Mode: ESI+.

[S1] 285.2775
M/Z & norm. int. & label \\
83.0846 & 5 & C6H11+ \\
103.0717 & 7 &  \\
111.0806 & 6 & C7H11O+ \\
113.0930 & 10 &  \\
139.1081 & 10 &  \\
173.1582 & 7 &  \\
177.1663 & 9 &  \\
187.1708 & 9 &  \\
194.8596 & 7 &  \\
198.1211 & 5 &  \\
202.8787 & 4 &  \\
219.2028 & 5 &  \\
240.2327 & 7 &  \\
243.0822 & 7 &  \\
244.1241 & 5 &  \\
257.2474 & 97 & C16H33O2+ (loss of C2H4) \\
258.2541 & 6 &  \\
275.2559 & 16 &  \\
276.2809 & 6 &  \\
279.9070 & 8 &  \\
283.2530 & 7 &  \\
285.2778 & 100 & precursor \\
Identity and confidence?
[M+H]+ of C18H36O2: ethyl hexadecanoate, CCCCCCCCCCCCCCCC(=O)OCC, or an isomer much like it. Class: Fatty Acyls. Estimated probability 1.00. Retention time: 528 s.
Possible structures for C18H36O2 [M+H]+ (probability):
  ethyl hexadecanoate, CCCCCCCCCCCCCCCC(=O)OCC: 0.44
  other: 0.56

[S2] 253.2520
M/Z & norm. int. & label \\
81.0710 & 18 & C6H9+ \\
83.0850 & 45 & C6H11+ \\
85.0991 & 8 &  \\
93.0697 & 6 & C7H9+ \\
95.0861 & 70 & C7H11+ \\
96.0899 & 12 &  \\
97.0650 & 29 & C6H9O+ \\
97.1024 & 70 &  \\
98.1080 & 9 &  \\
109.1008 & 59 & C8H13+ \\
110.1026 & 10 &  \\
111.0782 & 7 &  \\
111.1174 & 24 & C8H15+ \\
113.1352 & 7 &  \\
121.1016 & 24 & C9H13+ \\
123.1164 & 22 & C9H15+ \\
124.1243 & 8 &  \\
125.0955 & 25 & C8H13O+ \\
125.1348 & 12 &  \\
135.1182 & 18 &  \\
137.1332 & 29 & C10H17+ \\
139.1161 & 15 &  \\
151.1504 & 17 &  \\
153.1337 & 11 &  \\
153.1649 & 9 &  \\
163.1426 & 8 &  \\
165.1613 & 21 &  \\
167.1431 & 7 & C11H19O+ (loss of C6H14) \\
191.1789 & 100 & C14H23+ (loss of C3H10O) \\
205.1933 & 11 & C15H25+ (loss of C2H8O) \\
209.1868 & 69 &  \\
219.2140 & 14 &  \\
223.1998 & 17 &  \\
235.2409 & 44 & C17H31+ (loss of H2O) \\
236.2429 & 17 &  \\
253.2525 & 92 & precursor \\
Best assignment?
The ion is C17H33O+. Estimated probability 1.00. Retention time: 472 s.

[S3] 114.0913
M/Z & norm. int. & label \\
91.9074 & 4 &  \\
96.0849 & 17 &  \\
97.0659 & 29 & C6H9O+ (loss of NH3) \\
114.0912 & 100 & precursor \\
What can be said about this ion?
The ion is C6H12NO+. Estimated probability 0.98. Retention time: 552 s.

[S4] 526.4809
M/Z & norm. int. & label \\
91.0567 & 11 &  \\
93.0648 & 9 &  \\
121.0994 & 9 &  \\
135.1125 & 7 &  \\
157.1510 & 6 &  \\
205.1567 & 9 & C14H21O+ \\
207.2114 & 7 & C15H27+ \\
224.2422 & 14 &  \\
225.2374 & 6 &  \\
235.1296 & 6 &  \\
236.2358 & 66 & C16H30N+ \\
238.2547 & 13 &  \\
239.1275 & 9 &  \\
250.2507 & 25 & C17H32N+ \\
251.2569 & 15 &  \\
254.2402 & 13 &  \\
264.2679 & 23 & C18H34N+ \\
265.0532 & 7 &  \\
265.2747 & 18 &  \\
282.2758 & 6 &  \\
283.2377 & 9 &  \\
296.3044 & 7 &  \\
297.0900 & 7 &  \\
301.1487 & 8 &  \\
311.2043 & 7 &  \\
339.2642 & 6 &  \\
354.2709 & 6 &  \\
435.2827 & 6 &  \\
447.2510 & 10 &  \\
490.4583 & 15 & C32H60NO2+ (loss of 2 H2O) \\
491.4604 & 6 &  \\
508.4734 & 100 & C32H62NO3+ (loss of H2O) \\
509.4828 & 42 &  \\
510.4797 & 7 &  \\
523.3846 & 12 &  \\
524.3985 & 7 &  \\
Annotation?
The ion is C32H64NO4+. Estimated probability 0.98. Retention time: 543 s.

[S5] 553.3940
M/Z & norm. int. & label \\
133.0864 & 7 & C6H13O3+ \\
227.1993 & 100 & C14H27O2+ \\
228.2038 & 17 &  \\
553.3934 & 13 & precursor \\
Annotation?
The ion is C28H57O10+. Estimated probability 0.99. Retention time: 381 s.

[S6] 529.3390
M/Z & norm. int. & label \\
89.0590 & 5 & C4H9O2+ \\
133.0857 & 8 & C6H13O3+ \\
177.1095 & 6 &  \\
239.1504 & 17 & C10H23O6+ \\
343.3177 & 4 & C21H43O3+ \\
449.3826 & 100 & C25H53O6+ (loss of SO3) \\
450.3867 & 20 &  \\
451.3908 & 5 &  \\
Which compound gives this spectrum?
C25H53O9S+; most likely C25H52O9S as [M+H]+. No structure assigned. Estimated probability 0.92. Retention time: 449 s.
Possible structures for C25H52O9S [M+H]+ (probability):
  CCCCCCCCCCCCCCCOCCOCCOCCOCCOCCOS(=O)(=O)O: 0.46
  other: 0.54

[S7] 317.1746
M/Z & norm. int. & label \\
85.1018 & 19 & C6H13+ \\
97.1025 & 6 &  \\
107.0424 & 9 &  \\
109.1008 & 9 & C8H13+ \\
113.1279 & 9 &  \\
125.1329 & 32 & C9H17+ \\
149.0566 & 18 &  \\
150.0627 & 8 &  \\
151.0942 & 6 &  \\
165.0564 & 27 &  \\
185.1557 & 7 &  \\
191.1059 & 5 & C12H15O2+ \\
193.0866 & 11 & C11H13O3+ \\
195.1022 & 9 & C11H15O3+ \\
195.2228 & 9 &  \\
203.1446 & 8 &  \\
205.0944 & 6 &  \\
207.1062 & 21 &  \\
235.1342 & 11 & C14H19O3+ (loss of C5H6O) \\
239.1109 & 5 &  \\
239.1664 & 12 &  \\
255.2274 & 8 &  \\
273.2225 & 11 &  \\
277.1689 & 10 &  \\
299.1657 & 100 & C19H23O3+ (loss of H2O) \\
300.1714 & 23 &  \\
301.2262 & 9 &  \\
315.1860 & 13 &  \\
317.1746 & 77 & precursor \\
What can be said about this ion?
The ion is C19H25O4+. Estimated probability 0.91. Retention time: 287 s.

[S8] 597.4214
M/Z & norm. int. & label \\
227.1998 & 100 & C14H27O2+ \\
228.2029 & 15 &  \\
597.4238 & 12 & precursor \\
Best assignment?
The ion is C30H61O11+. Another ion of the same compound would help confirm this. Estimated probability 0.90. Retention time: 380 s.

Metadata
Organism: Homo sapiens
Mass spectrometer: maXis
Preparation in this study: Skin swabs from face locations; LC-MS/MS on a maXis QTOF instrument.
Time: day 14, 84 hours after use
Material: facial skin swab
Treatment: Colgate facial cleanser
Project: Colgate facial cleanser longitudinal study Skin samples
